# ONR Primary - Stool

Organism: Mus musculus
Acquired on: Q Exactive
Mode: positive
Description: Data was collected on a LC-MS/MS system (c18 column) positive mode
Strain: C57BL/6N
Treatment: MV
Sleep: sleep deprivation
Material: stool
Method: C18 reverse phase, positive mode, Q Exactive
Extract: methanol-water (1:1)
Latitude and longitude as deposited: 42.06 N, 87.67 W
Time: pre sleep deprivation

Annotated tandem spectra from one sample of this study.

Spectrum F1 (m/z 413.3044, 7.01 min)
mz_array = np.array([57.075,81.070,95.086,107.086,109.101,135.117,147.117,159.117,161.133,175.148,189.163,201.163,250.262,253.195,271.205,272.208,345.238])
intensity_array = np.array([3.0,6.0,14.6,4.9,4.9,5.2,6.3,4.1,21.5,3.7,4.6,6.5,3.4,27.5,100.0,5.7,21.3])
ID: Ion formula C27H41O3+; adduct and structure open. Confidence 1.00.
Peak formulas, by exact mass: 271.205 C19H27O+; 253.195 C19H25+; 201.163 C15H21+; 189.163 C14H21+; 161.133 C12H17+; 159.117 C12H15+; 147.117 C11H15+; 135.117 C10H15+; 109.101 C8H13+; 107.086 C8H11+; 95.086 C7H11+; 81.070 C6H9+
Structure candidates for C27H40O3 [M+H]+, most likely first: 0.07 C=C1CCC2(OC1)OC1CC3C4CC=C5CCCC(O)C5(C)C4CCC3(C)C1C2C; 0.06 C=C1CCC2(OC1)OC1CC3C4CCC5CC(=O)CCC5(C)C4CCC3(C)C1C2C (in silico); 0.03 C=C1CCC2(OC1)OC1CC3C4CC(=O)C5CCCCC5(C)C4CCC3(C)C1C2C; 0.84 none of these

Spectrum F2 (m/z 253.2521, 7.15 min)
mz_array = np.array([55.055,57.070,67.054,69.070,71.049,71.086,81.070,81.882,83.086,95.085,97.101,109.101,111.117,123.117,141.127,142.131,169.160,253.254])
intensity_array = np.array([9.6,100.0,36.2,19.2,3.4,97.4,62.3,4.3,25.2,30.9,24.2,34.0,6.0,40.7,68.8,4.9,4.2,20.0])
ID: Ion formula C17H33O+; adduct and structure open. Confidence 1.00.
Peak formulas, by exact mass: 253.254 C17H33O+ (precursor); 141.127 C9H17O+; 123.117 C9H15+; 111.117 C8H15+; 109.101 C8H13+; 97.101 C7H13+; 95.085 C7H11+; 83.086 C6H11+; 81.070 C6H9+; 71.086 C5H11+; 69.070 C5H9+; 67.054 C5H7+; 57.070 C4H9+; 55.055 C4H7+

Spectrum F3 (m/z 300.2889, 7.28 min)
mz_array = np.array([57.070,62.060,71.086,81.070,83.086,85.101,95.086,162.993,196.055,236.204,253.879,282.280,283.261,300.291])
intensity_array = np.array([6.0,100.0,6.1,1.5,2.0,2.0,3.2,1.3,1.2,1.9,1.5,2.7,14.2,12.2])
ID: Palmitoylethanolamide, C18H37NO2, [M+H]+, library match (level 2). SMILES CCCCCCCCCCCCCCCC(=O)NCCO The spectrum does not place double bonds or branches.
Peak formulas, by exact mass: 300.291 C18H38NO2+ (precursor); 282.280 C18H36NO+; 95.086 C7H11+; 85.101 C6H13+; 83.086 C6H11+; 81.070 C6H9+; 71.086 C5H11+; 62.060 C2H8NO+; 57.070 C4H9+

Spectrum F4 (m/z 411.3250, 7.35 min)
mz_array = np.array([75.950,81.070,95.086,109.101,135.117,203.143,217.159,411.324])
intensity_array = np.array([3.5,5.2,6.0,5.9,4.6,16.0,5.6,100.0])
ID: Ion formula C28H43O2+; adduct and structure open. Confidence 0.97.
Peak formulas, by exact mass: 411.324 C28H43O2+ (precursor); 217.159 C15H21O+; 203.143 C14H19O+; 135.117 C10H15+; 109.101 C8H13+; 95.086 C7H11+; 81.070 C6H9+

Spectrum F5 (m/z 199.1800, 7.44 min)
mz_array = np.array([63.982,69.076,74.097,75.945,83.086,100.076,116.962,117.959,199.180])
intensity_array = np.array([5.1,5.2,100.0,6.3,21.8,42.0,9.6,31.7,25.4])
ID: Likely formula C11H22N2O ([M+H]+, ion C11H23N2O+). Confidence 0.92.
Peak formulas, by exact mass: 199.180 C11H23N2O+ (precursor); 100.076 C5H10NO+; 83.086 C6H11+; 74.097 C4H12N+
Structure candidates for C11H22N2O [M+H]+, most likely first: 0.20 3-cyclohexyl-1,1-diethylurea, CCN(CC)C(=O)NC1CCCCC1; 0.80 none of these

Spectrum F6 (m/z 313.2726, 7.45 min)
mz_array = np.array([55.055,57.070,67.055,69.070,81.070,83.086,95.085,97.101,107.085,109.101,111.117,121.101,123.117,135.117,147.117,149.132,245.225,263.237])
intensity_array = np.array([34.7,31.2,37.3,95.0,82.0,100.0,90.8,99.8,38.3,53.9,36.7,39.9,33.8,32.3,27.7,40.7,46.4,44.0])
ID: Ion formula C19H37O3+; adduct and structure open. Confidence 1.00.
Peak formulas, by exact mass: 263.237 C18H31O+; 245.225 C18H29+; 149.132 C11H17+; 147.117 C11H15+; 135.117 C10H15+; 123.117 C9H15+; 121.101 C9H13+; 111.117 C8H15+; 109.101 C8H13+; 107.085 C8H11+; 97.101 C7H13+; 95.085 C7H11+; 83.086 C6H11+; 81.070 C6H9+; 69.070 C5H9+; 67.055 C5H7+; 57.070 C4H9+; 55.055 C4H7+

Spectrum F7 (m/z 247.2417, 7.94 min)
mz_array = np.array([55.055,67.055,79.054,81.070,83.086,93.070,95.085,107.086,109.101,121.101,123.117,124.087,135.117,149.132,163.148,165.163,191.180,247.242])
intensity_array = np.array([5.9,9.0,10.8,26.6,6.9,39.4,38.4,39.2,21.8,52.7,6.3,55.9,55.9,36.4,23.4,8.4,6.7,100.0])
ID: Ion formula C18H31+; adduct and structure open. Confidence 1.00.
Peak formulas, by exact mass: 247.242 C18H31+ (precursor); 191.180 C14H23+; 165.163 C12H21+; 163.148 C12H19+; 149.132 C11H17+; 135.117 C10H15+; 123.117 C9H15+; 121.101 C9H13+; 109.101 C8H13+; 107.086 C8H11+; 95.085 C7H11+; 93.070 C7H9+; 83.086 C6H11+; 81.070 C6H9+; 79.054 C6H7+; 67.055 C5H7+; 55.055 C4H7+

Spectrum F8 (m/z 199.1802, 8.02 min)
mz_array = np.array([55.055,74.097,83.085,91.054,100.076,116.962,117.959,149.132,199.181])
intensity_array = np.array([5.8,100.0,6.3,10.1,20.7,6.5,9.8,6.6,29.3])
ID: Likely formula C11H22N2O ([M+H]+, ion C11H23N2O+). Confidence 0.93.
Peak formulas, by exact mass: 199.181 C11H23N2O+ (precursor); 100.076 C5H10NO+; 91.054 C7H7+; 83.085 C6H11+; 74.097 C4H12N+; 55.055 C4H7+
Structure candidates for C11H22N2O [M+H]+, most likely first: 0.20 3-cyclohexyl-1,1-diethylurea, CCN(CC)C(=O)NC1CCCCC1; 0.80 none of these

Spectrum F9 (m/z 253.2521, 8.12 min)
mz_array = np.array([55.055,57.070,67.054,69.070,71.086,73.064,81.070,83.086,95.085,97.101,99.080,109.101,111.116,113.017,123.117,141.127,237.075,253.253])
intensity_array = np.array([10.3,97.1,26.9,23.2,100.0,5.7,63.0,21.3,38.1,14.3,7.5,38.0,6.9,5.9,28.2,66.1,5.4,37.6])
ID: Ion formula C17H33O+; adduct and structure open. Confidence 1.00.
Peak formulas, by exact mass: 253.253 C17H33O+ (precursor); 141.127 C9H17O+; 123.117 C9H15+; 111.116 C8H15+; 109.101 C8H13+; 99.080 C6H11O+; 97.101 C7H13+; 95.085 C7H11+; 83.086 C6H11+; 81.070 C6H9+; 73.064 C4H9O+; 71.086 C5H11+; 69.070 C5H9+; 67.054 C5H7+; 57.070 C4H9+; 55.055 C4H7+

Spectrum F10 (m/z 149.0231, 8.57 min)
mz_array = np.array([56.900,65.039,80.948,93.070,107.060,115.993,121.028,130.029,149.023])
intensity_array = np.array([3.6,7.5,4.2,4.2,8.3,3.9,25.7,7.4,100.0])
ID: Ion formula C8H5O3+; adduct and structure open. Confidence 1.00.
Peak formulas, by exact mass: 149.023 C8H5O3+ (precursor); 121.028 C7H5O2+; 65.039 C5H5+

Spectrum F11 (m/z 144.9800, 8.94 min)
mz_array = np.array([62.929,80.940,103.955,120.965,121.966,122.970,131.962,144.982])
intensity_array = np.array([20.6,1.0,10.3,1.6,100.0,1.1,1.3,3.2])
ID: Unknown.

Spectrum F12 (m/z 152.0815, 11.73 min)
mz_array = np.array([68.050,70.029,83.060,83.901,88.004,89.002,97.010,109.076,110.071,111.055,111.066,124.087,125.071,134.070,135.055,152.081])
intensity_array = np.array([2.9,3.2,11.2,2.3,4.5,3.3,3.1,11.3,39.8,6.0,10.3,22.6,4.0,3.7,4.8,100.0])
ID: Ion formula C7H10N3O+; adduct and structure open. Confidence 1.00.
Peak formulas, by exact mass: 152.081 C7H10N3O+ (precursor); 135.055 C7H7N2O+; 134.070 C7H8N3+; 125.071 C6H9N2O+; 124.087 C6H10N3+; 111.055 C5H7N2O+; 110.071 C5H8N3+; 109.076 C6H9N2+; 83.060 C4H7N2+; 70.029 C3H4NO+; 68.050 C4H6N+

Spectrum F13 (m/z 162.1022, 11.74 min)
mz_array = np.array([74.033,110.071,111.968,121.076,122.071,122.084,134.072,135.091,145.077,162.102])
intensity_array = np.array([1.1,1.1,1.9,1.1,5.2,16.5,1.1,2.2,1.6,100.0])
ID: Likely formula C9H11N3 ([M+H]+, ion C9H12N3+). Confidence 0.79.
Peak formulas, by exact mass: 162.102 C9H12N3+ (precursor); 135.091 C8H11N2+; 134.072 C7H8N3+; 122.084 C7H10N2+•; 122.071 C6H8N3+; 121.076 C7H9N2+; 110.071 C5H8N3+

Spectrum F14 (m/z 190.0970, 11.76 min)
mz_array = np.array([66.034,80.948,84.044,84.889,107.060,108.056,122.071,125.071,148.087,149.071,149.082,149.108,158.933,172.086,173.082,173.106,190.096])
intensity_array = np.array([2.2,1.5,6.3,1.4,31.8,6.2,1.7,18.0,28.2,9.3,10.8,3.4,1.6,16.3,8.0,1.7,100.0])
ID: Unknown.

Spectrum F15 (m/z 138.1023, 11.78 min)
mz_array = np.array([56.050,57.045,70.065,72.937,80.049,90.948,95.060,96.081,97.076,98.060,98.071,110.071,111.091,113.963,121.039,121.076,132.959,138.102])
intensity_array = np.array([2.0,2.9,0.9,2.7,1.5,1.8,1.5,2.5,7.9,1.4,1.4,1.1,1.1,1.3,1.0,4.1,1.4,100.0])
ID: Ion formula C7H12N3+; adduct and structure open. Confidence 1.00.
Peak formulas, by exact mass: 138.102 C7H12N3+ (precursor); 121.076 C7H9N2+; 111.091 C6H11N2+; 110.071 C5H8N3+; 98.071 C4H8N3+; 97.076 C5H9N2+; 96.081 C6H10N+; 95.060 C5H7N2+; 80.049 C5H6N+; 70.065 C4H8N+; 57.045 C2H5N2+; 56.050 C3H6N+

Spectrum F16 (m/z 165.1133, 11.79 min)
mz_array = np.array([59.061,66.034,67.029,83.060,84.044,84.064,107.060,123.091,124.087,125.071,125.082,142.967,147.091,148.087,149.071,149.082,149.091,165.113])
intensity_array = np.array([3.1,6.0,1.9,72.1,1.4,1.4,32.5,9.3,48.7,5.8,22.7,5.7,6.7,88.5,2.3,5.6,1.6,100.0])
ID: Ion formula C8H13N4+; adduct and structure open. Confidence 1.00.
Peak formulas, by exact mass: 165.113 C8H13N4+ (precursor); 149.082 C7H9N4+; 148.087 C8H10N3+; 125.082 C5H9N4+; 124.087 C6H10N3+; 123.091 C7H11N2+; 107.060 C6H7N2+; 83.060 C4H7N2+; 66.034 C4H4N+

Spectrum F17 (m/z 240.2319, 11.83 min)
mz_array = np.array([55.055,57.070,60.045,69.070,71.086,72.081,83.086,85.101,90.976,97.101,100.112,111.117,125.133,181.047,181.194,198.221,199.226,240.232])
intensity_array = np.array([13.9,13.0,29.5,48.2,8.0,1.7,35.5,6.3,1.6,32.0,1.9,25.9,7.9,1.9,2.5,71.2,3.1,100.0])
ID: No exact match. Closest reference: N-(10-hydroxy-10-methylundecyl)acetamide, CC(=O)NCCCCCCCCCC(C)(C)O ([M+H-H2O]+ 226.2165), shifted by +14.0157 (+CH2). That gives C15H30NO+. Most simply one more CH2 (methylated form or homolog), position undetermined. The link is tentative.
Peak formulas, by exact mass: 240.232 C15H30NO+ (precursor); 198.221 C13H28N+; 125.133 C9H17+; 111.117 C8H15+; 100.112 C6H14N+; 97.101 C7H13+; 85.101 C6H13+; 83.086 C6H11+; 71.086 C5H11+; 69.070 C5H9+; 60.045 C2H6NO+; 57.070 C4H9+; 55.055 C4H7+

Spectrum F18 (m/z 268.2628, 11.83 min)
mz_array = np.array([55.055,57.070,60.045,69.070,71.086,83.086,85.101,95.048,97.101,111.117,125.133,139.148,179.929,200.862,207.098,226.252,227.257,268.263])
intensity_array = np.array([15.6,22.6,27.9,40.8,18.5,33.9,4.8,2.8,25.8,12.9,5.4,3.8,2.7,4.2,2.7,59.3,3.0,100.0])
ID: Ion formula probably C17H34NO+. Confidence 0.88.
Peak formulas, by exact mass: 268.263 C17H34NO+ (precursor); 226.252 C15H32N+; 139.148 C10H19+; 125.133 C9H17+; 111.117 C8H15+; 97.101 C7H13+; 85.101 C6H13+; 83.086 C6H11+; 71.086 C5H11+; 69.070 C5H9+; 60.045 C2H6NO+; 57.070 C4H9+; 55.055 C4H7+

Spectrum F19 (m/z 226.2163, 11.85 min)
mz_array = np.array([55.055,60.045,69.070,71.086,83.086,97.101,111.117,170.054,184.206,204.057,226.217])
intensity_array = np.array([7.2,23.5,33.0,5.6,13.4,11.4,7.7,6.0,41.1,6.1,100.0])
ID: Ion formula C14H28NO+; adduct and structure open. Confidence 1.00.
Peak formulas, by exact mass: 226.217 C14H28NO+ (precursor); 184.206 C12H26N+; 111.117 C8H15+; 97.101 C7H13+; 83.086 C6H11+; 71.086 C5H11+; 69.070 C5H9+; 60.045 C2H6NO+; 55.055 C4H7+
